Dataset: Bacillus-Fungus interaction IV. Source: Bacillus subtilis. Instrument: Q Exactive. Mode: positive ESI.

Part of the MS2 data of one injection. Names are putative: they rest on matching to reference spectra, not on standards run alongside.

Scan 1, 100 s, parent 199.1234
main peaks [>20%]: 105.070 [C8H9+ (loss of C5H6N2)]. other peaks [<20%]: 106.992 / 125.003 / 158.003 / 176.014 / 199.123 [C13H15N2+ precursor].
Result: The ion is C13H15N2+.
Ranked candidates: 0.45 1-[(3-methylphenyl)methyl]pyridin-1-ium-2-amine, Cc1cccc(C[n+]2ccccc2N)c1 as [M]+; 0.12 1-[(3-methylphenyl)methyl]pyridin-4-imine, Cc1cccc(Cn2ccc(=N)cc2)c1 as [M+H]+; 0.08 1-[(2-methylphenyl)methyl]pyridin-4-imine, Cc1ccccc1Cn1ccc(=N)cc1 as [M+H]+; 0.35 not listed

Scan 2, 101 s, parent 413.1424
main peaks [>20%]: 136.062 [C5H6N5+ protonated adenine] / 162.041 [C6H4N5O+] / 281.100 [C10H13N6O4+ from *n1cnc2c(NC(=O)NC(C(=O)O)C(C)O)ncnc21]. other peaks [<20%]: 120.066 [C4H10NO3+ from *NC(C(=O)O)C(C)O].
Result: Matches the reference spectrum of N6-Threonylcarbamoyladenosine. Formula C15H20N6O8, ion [M+H]+, structure CC(O)C(NC(=O)Nc1ncnc2c1ncn2C1OC(CO)C(O)C1O)C(=O)O. (Purine nucleosides)

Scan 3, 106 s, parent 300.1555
main peaks [>20%]: 84.081 [C5H10N+] / 86.097 [C5H12N+] / 141.102 [C7H13N2O+] / 197.165 [C11H21N2O+] / 211.108 [C10H15N2O3+ (loss of C3H7NO2)] / 259.116 [C10H17N3O5+•]. other peaks [<20%]: 85.040 [C3H5N2O+] / 89.060 / 90.055 [C3H8NO2+] / 98.096 [C6H12N+] / 99.056 [C4H7N2O+] / 100.112 / 113.107 [C6H13N2+] / 116.071 [C5H10NO2+] / 132.102 / 155.118 [C8H15N2O+] / 169.061 [C7H9N2O3+] / 169.097 [C8H13N2O2+] / 169.170 [C10H21N2+] / 183.113 / 187.108 [C8H15N2O3+] / 225.160 [C12H21N2O2+ (loss of CHNO3)] / 229.155 [C11H21N2O3+ (loss of C2HNO2)] / 254.151 / 300.155 [C13H22N3O5+ precursor].
Result: Likely formula C13H21N3O5 ([M+H]+, ion C13H22N3O5+). Class: Carboxylic acids and derivatives.

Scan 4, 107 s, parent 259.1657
main peaks [>20%]: 84.081 [C5H10N+] / 114.091 [C6H12NO+] / 129.102 [C6H13N2O+] / 130.086 [C6H12NO2+] / 259.166 [C12H23N2O4+ precursor]. other peaks [<20%]: 85.065 [C5H9O+] / 86.097 [C5H12N+] / 101.107 [C5H13N2+] / 110.072 / 112.076 [C6H10NO+] / 120.081 / 136.076 / 147.113 [C6H15N2O2+] / 168.138 / 195.113 / 195.149 / 241.155 [C12H21N2O3+ (loss of H2O)].
Result: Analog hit: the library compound | CCCC=CC(=O)NC(CCCCN)C(=O)O | [M+H]+ | delta +15.9949 | +O. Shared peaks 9, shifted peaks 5. Ion C12H23N2O4+, neutral C12H22N2O4. The link is tentative.

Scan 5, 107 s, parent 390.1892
main peaks [>20%]: 84.045 [C4H6NO+] / 86.097 [C5H12N+] / 102.055 [C4H8NO2+] / 112.039 [C5H6NO2+] / 130.050 [C5H8NO3+] / 132.102 [C6H14NO2+] / 197.129 [C10H17N2O2+] / 199.072 [C8H11N2O4+] / 241.082 [C10H13N2O5+] / 243.135 [C11H19N2O4+]. other peaks [<20%]: 84.081 [C5H10N+] / 98.060 / 116.071 [C5H10NO2+] / 129.066 [C5H9N2O2+] / 136.076 [C8H10NO+] / 165.055 [C9H9O3+] / 181.098 [C9H13N2O2+] / 182.081 [C9H12NO3+] / 193.050 [C10H9O4+] / 201.123 [C9H17N2O3+] / 209.093 [C10H13N2O3+] / 209.128 / 213.087 [C9H13N2O4+] / 231.099 [C9H15N2O5+] / 231.135 / 259.093 / 344.162 / 358.148 / 372.174.
Result: Likely formula C16H27N3O8 ([M+H]+, ion C16H28N3O8+).

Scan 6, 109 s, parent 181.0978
main peaks [>20%]: 135.092 [C8H11N2+ (loss of CH2O2)] / 163.087 [C9H11N2O+ (loss of H2O)] / 181.097 [C9H13N2O2+ precursor]. other peaks [<20%]: 95.049 / 107.086 / 109.076 [C6H9N2+ (loss of C3H4O2)] / 111.968 / 122.084 / 125.060 [C7H9O2+ (loss of C2H4N2)] / 125.071 [C6H9N2O+ (loss of C3H4O)] / 135.081 / 136.100 / 140.068 / 151.123 / 163.123.
Result: The ion is C9H13N2O2+.

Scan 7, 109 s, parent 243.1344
main peaks [>20%]: 84.045 [C4H6NO+] / 86.097 [C5H12N+] / 116.071 [C5H10NO2+] / 129.066 [C5H9N2O2+] / 132.102 [C6H14NO2+] / 197.129 [C10H17N2O2+ (loss of CH2O2)]. other peaks [<20%]: 84.081 [C5H10N+] / 100.076 [C5H10NO+] / 105.070 / 129.102 / 169.134 [C9H17N2O+ (loss of C2H2O3)] / 215.139 / 225.124 [C11H17N2O3+ (loss of H2O)] / 228.183 / 243.131.
Result: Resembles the [M+H]+ spectrum of Pyroglutamylvaline (CC(C)C(NC(=O)C1CCC(=O)N1)C(=O)O, m/z 229.1183); the precursor differs by +CH2. (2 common, 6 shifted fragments) Ion C11H19N2O4+, neutral C11H18N2O4. Most simply one more CH2 (methylated form or homolog), position undetermined. The formula is firmer than the structure. Possibly an in-source product of 5.

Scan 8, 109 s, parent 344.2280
main peaks [>20%]: 84.081 / 86.097 / 89.060 [C4H9O2+] / 116.071 / 129.102 / 133.086 [C6H13O3+] / 177.112 [C8H17O4+] / 201.124 / 327.202 [C14H31O8+ (loss of NH3)]. other peaks [<20%]: 78.041 / 82.940 / 84.045 / 86.078 / 89.007 / 98.097 / 110.072 / 112.087 / 120.081 / 132.102 / 139.087 / 151.098 / 171.113 / 179.080 / 181.097 / 197.166 / 213.122 / 239.150 [C10H23O6+] / 283.174.
Result: The ion is C14H34NO8+. Class: Organooxygen compounds.

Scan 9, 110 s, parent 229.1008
main peaks [>20%]: 172.006 / 181.097 [C9H13N2O2+ (loss of CH4S)]. other peaks [<20%]: 125.071 [C6H9N2O+] / 183.022 / 212.038 / 229.100 [C10H17N2O2S+ precursor].
Result: Likely formula C10H16N2O2S ([M+H]+, ion C10H17N2O2S+).
Ranked candidates for C10H16N2O2S [M+H]+: 0.34 cyclo(methionylpropyl), CSCCC1NC(=O)C2CCCN2C1=O; 0.66 not listed

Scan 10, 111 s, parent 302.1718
main peaks [>20%]: 84.045 [C4H6NO+] / 130.065 [C9H8N+] / 143.082 [C6H11N2O2+] / 143.118 [C7H15N2O+] / 171.077 [C7H11N2O3+]. other peaks [<20%]: 84.081 [C5H10N+] / 86.097 [C5H12N+] / 126.055 [C6H8NO2+] / 129.066 [C5H9N2O2+] / 132.102 [C6H14NO2+] / 171.113 [C8H15N2O2+] / 188.071 [C11H10NO2+] / 205.097 [C11H13N2O2+ (loss of C2H11NO3)] / 284.111.
Result: Likely formula C13H23N3O5 ([M+H]+, ion C13H24N3O5+). Class: Carboxylic acids and derivatives.

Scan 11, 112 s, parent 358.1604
main peaks [>20%]: 86.097 [C5H12N+] / 180.113 [C9H14N3O+] / 226.119 [C10H16N3O3+]. other peaks [<20%]: 84.045 [C4H6NO+] / 84.081 [C5H10N+] / 112.051 [C4H6N3O+] / 116.071 [C5H10NO2+] / 132.102 [C6H14NO2+] / 181.061 [C8H9N2O3+] / 181.153 / 208.108 [C10H14N3O2+] / 209.056 [C9H9N2O4+] / 217.118 [C9H17N2O4+] / 227.066 [C9H11N2O5+] / 312.155.
Result: Likely formula C15H23N3O7 ([M+H]+, ion C15H24N3O7+).

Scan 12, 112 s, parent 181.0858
main peaks [>20%]: 107.086 [C8H11+ (loss of C2H2O3)] / 125.060 [C7H9O2+ (loss of C3H4O)] / 135.081 [C9H11O+ (loss of CH2O2)] / 135.092 / 181.086 [C10H13O3+ precursor]. other peaks [<20%]: 79.054 [C6H7+] / 91.054 [C7H7+ (loss of C3H6O3)] / 93.070 [C7H9+ (loss of C3H4O3)] / 95.049 [C6H7O+ (loss of C4H6O2)] / 97.065 [C6H9O+ (loss of C4H4O2)] / 99.044 / 107.049 [C7H7O+ (loss of C3H6O2)] / 111.969 / 117.070 [C9H9+ (loss of CH2O2 + H2O)] / 121.065 [C8H9O+ (loss of C2H4O2)] / 137.096 / 139.076 / 163.075 [C10H11O2+ (loss of H2O)] / 163.087.
Result: The ion is C10H13O3+.

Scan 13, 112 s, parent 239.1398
main peaks [>20%]: 175.123 [C11H15N2+ (loss of CH2O2 + H2O)] / 221.129 [C12H17N2O2+ (loss of H2O)] / 239.139 [C12H19N2O3+ precursor]. other peaks [<20%]: 107.061 [C6H7N2+] / 221.093 / 234.065.
Result: Likely formula C12H18N2O3 ([M+H]+, ion C12H19N2O3+).

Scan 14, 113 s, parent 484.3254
main peaks [>20%]: 211.156 [C10H19N4O+] / 229.155 [C11H21N2O3+] / 484.325 [C22H42N7O5+ precursor]. other peaks [<20%]: 84.081 [C5H10N+] / 86.097 [C5H12N+] / 98.060 / 112.087 [C5H10N3+] / 115.087 [C5H11N2O+] / 124.112 / 132.102 [C6H14NO2+] / 140.082 [C6H10N3O+] / 157.109 [C6H13N4O+] / 169.134 [C9H17N2O+] / 181.099 / 197.129 [C10H17N2O2+] / 228.183 [C10H22N5O+] / 239.150 [C11H19N4O2+] / 256.178 [C11H22N5O2+] / 354.216 / 371.240 [C16H31N6O4+] / 467.299 [C22H39N6O5+ (loss of NH3)].
Result: Likely formula C22H41N7O5 ([M+H]+, ion C22H42N7O5+).
Ranked candidates for C22H41N7O5 [M+H]+: 0.08 CCC(C)C(NC(=O)C1CCCN1C(=O)C(NC(=O)C(N)CCCNC(=N)N)C(C)C)C(=O)O (in silico); 0.07 CC(C)CC(NC(=O)C1CCCN1C(=O)C(NC(=O)C(N)CCCNC(=N)N)C(C)C)C(=O)O (in silico); 0.85 not listed

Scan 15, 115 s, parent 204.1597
main peaks [>20%]: 90.092 [C4H12NO+] / 98.060 [C5H8NO+] / 186.149 [C10H20NO2+ (loss of H2O)] / 204.160 [C10H22NO3+ precursor]. other peaks [<20%]: 81.070 [C6H9+] / 106.050 [C3H8NO3+ (loss of C7H14)] / 109.065 / 126.091 [C7H12NO+ (loss of C3H10O2)] / 144.102 [C7H14NO2+ (loss of C3H8O)] / 168.139 [C10H18NO+ (loss of 2 H2O)].
Result: Likely formula C10H21NO3 ([M+H]+, ion C10H22NO3+).
Ranked candidates for C10H21NO3 [M+H]+: 0.06 6-hydroxy-N-(4-hydroxybutyl)hexanamide, O=C(CCCCCO)NCCCCO; 0.05 CCCC(O)CC(=O)NCCCCO (in silico); 0.89 not listed

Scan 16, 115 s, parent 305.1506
main peaks [>20%]: 112.076 [C6H10NO+] / 305.150 [C16H21N2O4+ precursor]. other peaks [<20%]: 84.081 [C5H10N+] / 86.096 [C5H12N+] / 162.092 [C10H12NO+] / 208.097 [C11H14NO3+ (loss of C5H7NO)] / 219.114 [C12H15N2O2+ (loss of C4H6O2)] / 259.145 [C15H19N2O2+ (loss of CH2O2)] / 287.138 / 287.172.
Result: Likely formula C16H20N2O4 ([M+H]+, ion C16H21N2O4+). Class: Carboxylic acids and derivatives.
Ranked candidates for C16H20N2O4 [M+H]+: 0.23 CC(=O)N1CCCC1C(=O)NC(Cc1ccccc1)C(=O)O; 0.04 CC(=O)NC(Cc1ccccc1)C(=O)N1CCCC1C(=O)O; 0.73 not listed

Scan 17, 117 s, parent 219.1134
main peaks [>20%]: 120.081 [C8H10N+ (loss of C4H5NO2)] / 219.113 [C12H15N2O2+ precursor]. other peaks [<20%]: 146.097 [C10H12N+ (loss of C2H3NO2)] / 174.091 [C11H12NO+ (loss of CH3NO)] / 191.118 [C11H15N2O+ (loss of CO)].
Result: The ion is C12H15N2O2+. Class: Carboxylic acids and derivatives.

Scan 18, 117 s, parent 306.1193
main peaks [>20%]: 86.097 [C5H12N+] / 128.034 [C5H6NO3+] / 132.102 [C6H14NO2+] / 188.071 [C11H10NO2+] / 196.097 [C10H14NO3+] / 242.102 [C11H16NO5+ (loss of CH2O2 + H2O)] / 260.114 [C11H18NO6+ (loss of CH2O2)]. other peaks [<20%]: 84.045 [C4H6NO+] / 84.081 [C5H10N+] / 110.071 / 112.076 [C6H10NO+] / 112.087 / 120.081 / 121.065 [C8H9O+] / 128.107 [C7H14NO+] / 129.018 [C5H5O4+] / 129.102 / 129.111 / 130.087 / 138.092 [C8H12NO+] / 139.002 / 146.045 / 146.060 [C9H8NO+] / 157.013 [C6H5O5+] / 163.123 / 174.040 [C6H8NO5+] / 174.114 / 205.098 / 214.108 [C10H16NO4+ (loss of C2H4O4)] / 224.092 [C11H14NO4+ (loss of CH6O4)] / 252.159 / 260.138 / 263.158 / 265.117 / 270.169 / 288.180.
Result: Likely formula C12H19NO8 ([M+H]+, ion C12H20NO8+). Class: Carboxylic acids and derivatives.
Ranked candidates for C12H19NO8 [M+H]+: 0.09 CCC(C)C(NC(=O)CC(O)(CC(=O)O)C(=O)O)C(=O)O (in silico); 0.06 CCC(C)C(NC(=O)C(O)(CC(=O)O)CC(=O)O)C(=O)O (in silico); 0.85 not listed
